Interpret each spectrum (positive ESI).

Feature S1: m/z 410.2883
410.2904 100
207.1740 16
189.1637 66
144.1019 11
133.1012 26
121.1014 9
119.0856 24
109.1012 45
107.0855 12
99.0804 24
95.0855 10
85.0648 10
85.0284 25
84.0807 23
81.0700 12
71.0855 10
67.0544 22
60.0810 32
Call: Composition C23H40NO5+; not identified further. Estimated probability 0.98. Retention 5.5 min.
Peak formulas, by exact mass: 60.0810 C3H10N+; 67.0544 C5H7+; 71.0855 C5H11+; 81.0700 C6H9+; 84.0807 C5H10N+; 85.0284 C4H5O2+; 85.0648 C5H9O+; 95.0855 C7H11+; 99.0804 C6H11O+; 107.0855 C8H11+; 109.1012 C8H13+; 119.0856 C9H11+; 121.1014 C9H13+; 133.1012 C10H13+; 144.1019 C7H14NO2+; 189.1637 C14H21+; 207.1740 C14H23O+; 410.2904 precursor

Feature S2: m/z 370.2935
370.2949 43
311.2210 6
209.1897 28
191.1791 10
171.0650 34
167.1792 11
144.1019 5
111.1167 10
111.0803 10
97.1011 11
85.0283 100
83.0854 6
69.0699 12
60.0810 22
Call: CAR 14:1, C21H39NO4, [M+H]+; acylcarnitine by its class-specific fragments. Retention 5.8 min.
Peak formulas, by exact mass: 60.0810 C3H10N+; 69.0699 C5H9+; 83.0854 C6H11+; 85.0283 C4H5O2+; 97.1011 C7H13+; 111.0803 C7H11O+; 111.1167 C8H15+; 144.1019 C7H14NO2+; 167.1792 C12H23+; 171.0650 C8H11O4+ (C13H29N lost); 191.1791 C14H23+ (C7H17NO4 lost); 209.1897 C14H25O+ (C7H15NO3 lost); 311.2210 C18H31O4+ (C3H9N lost); 370.2949 precursor

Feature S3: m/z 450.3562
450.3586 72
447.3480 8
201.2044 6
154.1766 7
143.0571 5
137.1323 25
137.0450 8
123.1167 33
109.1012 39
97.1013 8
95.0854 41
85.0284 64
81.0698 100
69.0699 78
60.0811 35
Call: Composition C27H48NO4+; not identified further. Estimated probability 0.99. Retention 6.6 min.
Peak formulas, by exact mass: 60.0811 C3H10N+; 69.0699 C5H9+; 81.0698 C6H9+; 85.0284 C4H5O2+; 95.0854 C7H11+; 97.1013 C7H13+; 109.1012 C8H13+; 123.1167 C9H15+; 137.1323 C10H17+; 450.3586 precursor

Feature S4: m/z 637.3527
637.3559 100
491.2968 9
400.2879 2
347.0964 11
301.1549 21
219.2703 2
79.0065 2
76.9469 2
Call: Likely formula C32H54O11 ([M+Na]+, ion C32H54NaO11+). Class: Prenol lipids. This ion alone may not settle the call. Estimated probability 0.93. Retention 5.4 min.
Peak formulas, by exact mass: 347.0964 C14H19O10+; 491.2968 C26H44NaO7+ (C6H10O4 lost); 637.3559 precursor

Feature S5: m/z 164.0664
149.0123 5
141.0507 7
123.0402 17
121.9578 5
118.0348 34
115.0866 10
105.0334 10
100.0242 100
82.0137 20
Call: Not annotated. Retention 6.4 min.

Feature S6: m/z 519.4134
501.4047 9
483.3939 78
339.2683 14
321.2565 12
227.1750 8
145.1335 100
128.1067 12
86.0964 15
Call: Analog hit: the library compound | CC(CCC(=O)N1CCNCC1)C1CCC2C3C(O)CC4CC(O)CCC4(C)C3CCC12C | [M+H]+ | delta +58.0419 | +C3H6O. That gives C31H54N2O4 ([M+H]+). The link is tentative. Retention 5.8 min.
Peak formulas, by exact mass: 128.1067 C7H14NO+; 145.1335 C7H17N2O+; 227.1750 C12H23N2O2+; 483.3939 C31H51N2O2+ (2 H2O lost); 501.4047 C31H53N2O3+ (H2O lost)

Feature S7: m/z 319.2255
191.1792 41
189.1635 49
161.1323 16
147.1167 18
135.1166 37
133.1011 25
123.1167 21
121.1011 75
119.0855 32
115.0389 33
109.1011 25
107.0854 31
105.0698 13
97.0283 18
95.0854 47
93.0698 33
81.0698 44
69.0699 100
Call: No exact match. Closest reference: FA 18:3;O ([M+H-H2O]+ 277.2162), shifted by +42.0106 (+C2H2O). Ion formula C20H31O3+. The scaffold is a hypothesis. Retention 5.8 min.
Peak formulas, by exact mass: 69.0699 C5H9+; 81.0698 C6H9+; 93.0698 C7H9+; 95.0854 C7H11+; 97.0283 C5H5O2+; 105.0698 C8H9+; 107.0854 C8H11+; 109.1011 C8H13+; 119.0855 C9H11+; 121.1011 C9H13+ (C11H18O3 lost); 123.1167 C9H15+ (C11H16O3 lost); 133.1011 C10H13+ (C10H18O3 lost); 135.1166 C10H15+ (C10H16O3 lost); 147.1167 C11H15+ (C9H16O3 lost); 161.1323 C12H17+ (C8H14O3 lost)

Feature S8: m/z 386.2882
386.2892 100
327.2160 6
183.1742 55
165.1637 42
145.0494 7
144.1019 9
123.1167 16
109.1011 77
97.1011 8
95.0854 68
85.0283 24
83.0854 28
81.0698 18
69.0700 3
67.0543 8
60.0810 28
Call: Composition C21H40NO5+; not identified further. Estimated probability 1.00. Retention 5.5 min.
Peak formulas, by exact mass: 60.0810 C3H10N+; 67.0543 C5H7+; 69.0700 C5H9+; 81.0698 C6H9+; 83.0854 C6H11+; 85.0283 C4H5O2+; 95.0854 C7H11+; 97.1011 C7H13+; 109.1011 C8H13+; 123.1167 C9H15+; 144.1019 C7H14NO2+; 145.0494 C6H9O4+; 165.1637 C12H21+; 183.1742 C12H23O+; 327.2160 C18H31O5+ (C3H9N lost); 386.2892 precursor

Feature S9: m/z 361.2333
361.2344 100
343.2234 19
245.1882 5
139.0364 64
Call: Likely formula C20H34O4 ([M+Na]+, ion C20H34NaO4+). Estimated probability 0.99. Retention 6.0 min.
Peak formulas, by exact mass: 139.0364 C5H8NaO3+; 245.1882 C15H26NaO+ (C5H8O3 lost); 343.2234 C20H32NaO3+ (H2O lost); 361.2344 precursor

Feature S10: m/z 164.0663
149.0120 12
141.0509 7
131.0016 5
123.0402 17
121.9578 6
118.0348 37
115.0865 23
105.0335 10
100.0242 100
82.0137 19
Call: Unknown. Retention 5.5 min.

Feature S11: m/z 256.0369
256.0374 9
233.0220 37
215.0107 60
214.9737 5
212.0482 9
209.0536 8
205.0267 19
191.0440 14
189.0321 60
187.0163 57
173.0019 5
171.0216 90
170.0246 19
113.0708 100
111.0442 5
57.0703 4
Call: Unassigned. Retention 6.6 min.

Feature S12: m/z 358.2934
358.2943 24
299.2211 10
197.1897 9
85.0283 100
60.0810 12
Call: CAR 13:0, C20H39NO4, [M+H]+; acylcarnitine by its class-specific fragments. Retention 5.8 min.
Peak formulas, by exact mass: 60.0810 C3H10N+; 85.0283 C4H5O2+; 197.1897 C13H25O+ (C7H15NO3 lost); 299.2211 C17H31O4+ (C3H9N lost); 358.2943 precursor

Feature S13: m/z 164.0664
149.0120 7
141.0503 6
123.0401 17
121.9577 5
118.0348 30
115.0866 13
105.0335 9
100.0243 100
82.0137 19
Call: Not annotated. Retention 6.6 min.

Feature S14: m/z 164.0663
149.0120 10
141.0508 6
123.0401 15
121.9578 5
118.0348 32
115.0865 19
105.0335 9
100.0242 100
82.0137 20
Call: No annotation. Retention 5.6 min.

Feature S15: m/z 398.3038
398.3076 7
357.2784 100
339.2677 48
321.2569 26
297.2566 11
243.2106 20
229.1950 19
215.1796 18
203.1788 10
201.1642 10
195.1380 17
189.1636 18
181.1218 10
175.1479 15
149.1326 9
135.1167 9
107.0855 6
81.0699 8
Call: Ion formula probably C26H40NO2+. Estimated probability 0.65. Retention 6.5 min.
Peak formulas, by exact mass: 81.0699 C6H9+; 107.0855 C8H11+; 135.1167 C10H15+; 149.1326 C11H17+; 175.1479 C13H19+; 181.1218 C11H17O2+; 189.1636 C14H21+; 195.1380 C12H19O2+; 201.1642 C15H21+ (C11H19NO2 lost); 203.1788 C15H23+ (C11H17NO2 lost); 215.1796 C16H23+ (C10H17NO2 lost); 229.1950 C17H25+ (C9H15NO2 lost); 243.2106 C18H27+ (C8H13NO2 lost); 297.2566 C22H33+ (C4H7NO2 lost); 321.2569 C24H33+ (C2H7NO2 lost); 339.2677 C24H35O+ (C2H5NO lost); 357.2784 C24H37O2+ (C2H3N lost); 398.3076 precursor

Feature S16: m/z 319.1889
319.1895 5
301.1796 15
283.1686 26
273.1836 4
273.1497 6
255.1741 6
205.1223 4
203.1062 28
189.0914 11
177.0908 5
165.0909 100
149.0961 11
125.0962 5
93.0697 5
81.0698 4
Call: Composition C19H27O4+; not identified further. Estimated probability 1.00. Retention 5.7 min.
Peak formulas, by exact mass: 81.0698 C6H9+; 93.0697 C7H9+; 125.0962 C8H13O+ (C11H14O3 lost); 149.0961 C10H13O+ (C9H14O3 lost); 165.0909 C10H13O2+ (C9H14O2 lost); 177.0908 C11H13O2+ (C8H14O2 lost); 189.0914 C12H13O2+ (C7H14O2 lost); 203.1062 C13H15O2+ (C6H12O2 lost); 205.1223 C13H17O2+ (C6H10O2 lost); 255.1741 C18H23O+ (CH2O2 + H2O lost); 273.1836 C18H25O2+ (CH2O2 lost); 283.1686 C19H23O2+ (2 H2O lost); 301.1796 C19H25O3+ (H2O lost); 319.1895 precursor

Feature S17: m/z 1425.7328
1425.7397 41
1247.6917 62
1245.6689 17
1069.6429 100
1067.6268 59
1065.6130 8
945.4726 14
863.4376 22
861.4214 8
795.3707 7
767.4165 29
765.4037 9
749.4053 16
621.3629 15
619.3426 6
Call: Unassigned. Retention 5.5 min.

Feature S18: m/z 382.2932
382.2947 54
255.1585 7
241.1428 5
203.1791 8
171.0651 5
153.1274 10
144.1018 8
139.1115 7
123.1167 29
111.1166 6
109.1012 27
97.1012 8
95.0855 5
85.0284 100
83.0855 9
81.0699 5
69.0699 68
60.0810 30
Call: acylcarnitine; CAR 15:2; C22H39NO4; [M+H]+. Retention 5.7 min.
Peak formulas, by exact mass: 60.0810 C3H10N+; 69.0699 C5H9+; 81.0699 C6H9+; 83.0855 C6H11+; 85.0284 C4H5O2+; 95.0855 C7H11+; 97.1012 C7H13+; 109.1012 C8H13+; 111.1166 C8H15+; 123.1167 C9H15+; 139.1115 C9H15O+; 144.1018 C7H14NO2+; 153.1274 C10H17O+; 171.0651 C8H11O4+; 203.1791 C15H23+ (C7H17NO4 lost); 241.1428 C13H21O4+ (C9H19N lost); 255.1585 C14H23O4+ (C8H17N lost); 382.2947 precursor

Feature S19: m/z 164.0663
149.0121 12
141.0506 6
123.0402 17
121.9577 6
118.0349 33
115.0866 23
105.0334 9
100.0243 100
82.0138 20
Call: Not annotated. Retention 6.5 min.

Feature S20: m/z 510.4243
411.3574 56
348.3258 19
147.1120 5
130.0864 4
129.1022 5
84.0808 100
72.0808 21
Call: Likely formula C29H55N3O4 ([M+H]+, ion C29H56N3O4+). Class: Carboxylic acids and derivatives. Estimated probability 0.96. Retention 6.6 min.
Peak formulas, by exact mass: 72.0808 C4H10N+; 84.0808 C5H10N+; 129.1022 C6H13N2O+; 130.0864 C6H12NO2+; 147.1120 C6H15N2O2+; 348.3258 C23H42NO+ (C6H14N2O3 lost); 411.3574 C24H47N2O3+ (C5H9NO lost)
Chance of each structure for C29H55N3O4 [M+H]+: CCCCCCCCC=CCCCCCCCC(=O)NCCCCC(N)C(=O)NC(C(=O)O)C(C)C (in silico), p=5%; CCCCCCCCC=CCCCCCCCC(=O)NCCCCC(NC(=O)C(N)C(C)C)C(=O)O (in silico), p=5%; CCCCCCCCC=CCCCCCCCC(=O)NC(CCCCN)C(=O)NC(C(=O)O)C(C)C (in silico), p=3%; not listed, p=87%

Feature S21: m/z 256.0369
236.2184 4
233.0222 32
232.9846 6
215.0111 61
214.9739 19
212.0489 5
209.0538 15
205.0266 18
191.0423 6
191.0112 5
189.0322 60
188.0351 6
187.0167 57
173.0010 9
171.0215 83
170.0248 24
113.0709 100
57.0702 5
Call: Unknown. Retention 6.4 min.

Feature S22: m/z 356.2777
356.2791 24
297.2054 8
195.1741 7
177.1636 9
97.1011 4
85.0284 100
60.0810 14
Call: Fragments are those of a acylcarnitine. Mass fits CAR 13:1, C20H37NO4, as [M+H]+. Retention 5.5 min.
Peak formulas, by exact mass: 60.0810 C3H10N+; 85.0284 C4H5O2+; 97.1011 C7H13+; 177.1636 C13H21+ (C7H17NO4 lost); 195.1741 C13H23O+ (C7H15NO3 lost); 297.2054 C17H29O4+ (C3H9N lost); 356.2791 precursor

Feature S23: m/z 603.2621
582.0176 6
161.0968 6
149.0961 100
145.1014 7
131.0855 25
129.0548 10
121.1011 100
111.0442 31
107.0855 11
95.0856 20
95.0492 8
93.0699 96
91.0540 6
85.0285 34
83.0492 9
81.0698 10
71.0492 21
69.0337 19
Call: Composition C28H43O14+; not identified further. Estimated probability 0.95. Retention 5.9 min.
Peak formulas, by exact mass: 69.0337 C4H5O+; 71.0492 C4H7O+; 81.0698 C6H9+; 83.0492 C5H7O+; 85.0285 C4H5O2+; 91.0540 C7H7+; 93.0699 C7H9+; 95.0492 C6H7O+; 95.0856 C7H11+; 107.0855 C8H11+; 111.0442 C6H7O2+; 121.1011 C9H13+; 129.0548 C6H9O3+; 131.0855 C10H11+; 145.1014 C11H13+; 149.0961 C10H13O+; 161.0968 C11H13O+

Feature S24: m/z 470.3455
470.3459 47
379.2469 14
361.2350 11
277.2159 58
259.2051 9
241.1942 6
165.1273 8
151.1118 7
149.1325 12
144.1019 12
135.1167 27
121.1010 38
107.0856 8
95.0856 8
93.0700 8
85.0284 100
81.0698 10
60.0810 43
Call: CAR 19:2;O2, C26H47NO6, [M+H]+; acylcarnitine by its class-specific fragments. Retention 6.0 min.
Peak formulas, by exact mass: 60.0810 C3H10N+; 81.0698 C6H9+; 85.0284 C4H5O2+; 93.0700 C7H9+; 95.0856 C7H11+; 107.0856 C8H11+; 121.1010 C9H13+; 135.1167 C10H15+; 144.1019 C7H14NO2+; 149.1325 C11H17+; 151.1118 C10H15O+; 165.1273 C11H17O+; 241.1942 C18H25+; 277.2159 C18H29O2+ (C8H19NO4 lost); 470.3459 precursor

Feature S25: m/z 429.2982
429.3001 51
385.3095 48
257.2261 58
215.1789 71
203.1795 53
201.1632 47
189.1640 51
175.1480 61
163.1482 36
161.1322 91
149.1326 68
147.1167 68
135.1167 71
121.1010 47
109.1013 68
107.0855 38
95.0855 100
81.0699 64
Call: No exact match. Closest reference: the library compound, CC(CC(O)C(=O)O)C1CCC2C3C(O)CC4CC(O)CCC4(C)C3CCC12C ([M+H-2H2O]+ 373.2737), shifted by +56.0262 (+C3H4O). That gives C27H41O4+. The link is tentative. Retention 6.4 min.
Peak formulas, by exact mass: 95.0855 C7H11+; 107.0855 C8H11+; 109.1013 C8H13+; 121.1010 C9H13+; 135.1167 C10H15+; 147.1167 C11H15+; 149.1326 C11H17+; 161.1322 C12H17+; 163.1482 C12H19+; 175.1480 C13H19+; 189.1640 C14H21+; 201.1632 C15H21+; 203.1795 C15H23+; 215.1789 C16H23+; 257.2261 C19H29+ (C8H12O4 lost); 429.3001 precursor

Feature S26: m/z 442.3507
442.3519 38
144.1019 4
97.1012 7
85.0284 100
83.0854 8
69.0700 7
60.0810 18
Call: Lipid: CAR 18:1;O (C25H47NO5, [M+H]+). Retention 5.5 min.
Peak formulas, by exact mass: 60.0810 C3H10N+; 69.0700 C5H9+; 83.0854 C6H11+; 85.0284 C4H5O2+; 97.1012 C7H13+; 144.1019 C7H14NO2+; 442.3519 precursor

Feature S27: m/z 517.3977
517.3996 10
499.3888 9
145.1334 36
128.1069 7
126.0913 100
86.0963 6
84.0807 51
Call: Composition C31H53N2O4+; not identified further. Estimated probability 0.97. Retention 5.5 min.
Peak formulas, by exact mass: 84.0807 C5H10N+; 86.0963 C5H12N+; 126.0913 C7H12NO+; 128.1069 C7H14NO+; 145.1334 C7H17N2O+; 499.3888 C31H51N2O3+ (H2O lost); 517.3996 precursor
Chance of each structure for C31H54N2O5 [M+H-H2O]+: CC(=O)NCCCCCNC(=O)CCC(C)C1CCC2C3C(O)C(O)C4CC(O)CCC4(C)C3CCC12C (in silico), p=8%; N-acetyl-cadaverine-CA, CC(=O)NCCCCCNC(=O)CCC(C)C1CCC2C3C(O)CC4CC(O)CCC4(C)C3CC(O)C12C (in silico), p=3%; not listed, p=89%

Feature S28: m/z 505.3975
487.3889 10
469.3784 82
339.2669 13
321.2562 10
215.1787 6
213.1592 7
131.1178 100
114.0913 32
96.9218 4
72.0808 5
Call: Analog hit: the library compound | CC(CCC(=O)N1CCNCC1)C1CCC2C3C(O)CC4CC(O)CCC4(C)C3CCC12C | [M+H]+ | delta +44.0262 | +C2H4O. That gives C30H52N2O4 ([M+H]+). The scaffold is a hypothesis. Retention 5.7 min.
Peak formulas, by exact mass: 114.0913 C6H12NO+; 131.1178 C6H15N2O+; 213.1592 C11H21N2O2+; 215.1787 C16H23+; 469.3784 C30H49N2O2+ (2 H2O lost); 487.3889 C30H51N2O3+ (H2O lost)

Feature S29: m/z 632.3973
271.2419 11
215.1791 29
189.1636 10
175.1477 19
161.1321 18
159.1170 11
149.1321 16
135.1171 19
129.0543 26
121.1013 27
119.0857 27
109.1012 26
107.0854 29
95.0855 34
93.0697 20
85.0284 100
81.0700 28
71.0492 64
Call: Likely formula C32H54O11 ([M+NH4]+, ion C32H58NO11+). Estimated probability 0.99. Retention 5.4 min.
Peak formulas, by exact mass: 71.0492 C4H7O+; 81.0700 C6H9+; 85.0284 C4H5O2+; 93.0697 C7H9+; 95.0855 C7H11+; 107.0854 C8H11+; 109.1012 C8H13+; 119.0857 C9H11+; 121.1013 C9H13+; 129.0543 C6H9O3+; 135.1171 C10H15+; 149.1321 C11H17+; 159.1170 C12H15+; 161.1321 C12H17+; 175.1477 C13H19+; 189.1636 C14H21+; 215.1791 C16H23+; 271.2419 C20H31+

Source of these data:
Organism: Ursus thibetanus
Mass spectrometer: Q Exactive
Study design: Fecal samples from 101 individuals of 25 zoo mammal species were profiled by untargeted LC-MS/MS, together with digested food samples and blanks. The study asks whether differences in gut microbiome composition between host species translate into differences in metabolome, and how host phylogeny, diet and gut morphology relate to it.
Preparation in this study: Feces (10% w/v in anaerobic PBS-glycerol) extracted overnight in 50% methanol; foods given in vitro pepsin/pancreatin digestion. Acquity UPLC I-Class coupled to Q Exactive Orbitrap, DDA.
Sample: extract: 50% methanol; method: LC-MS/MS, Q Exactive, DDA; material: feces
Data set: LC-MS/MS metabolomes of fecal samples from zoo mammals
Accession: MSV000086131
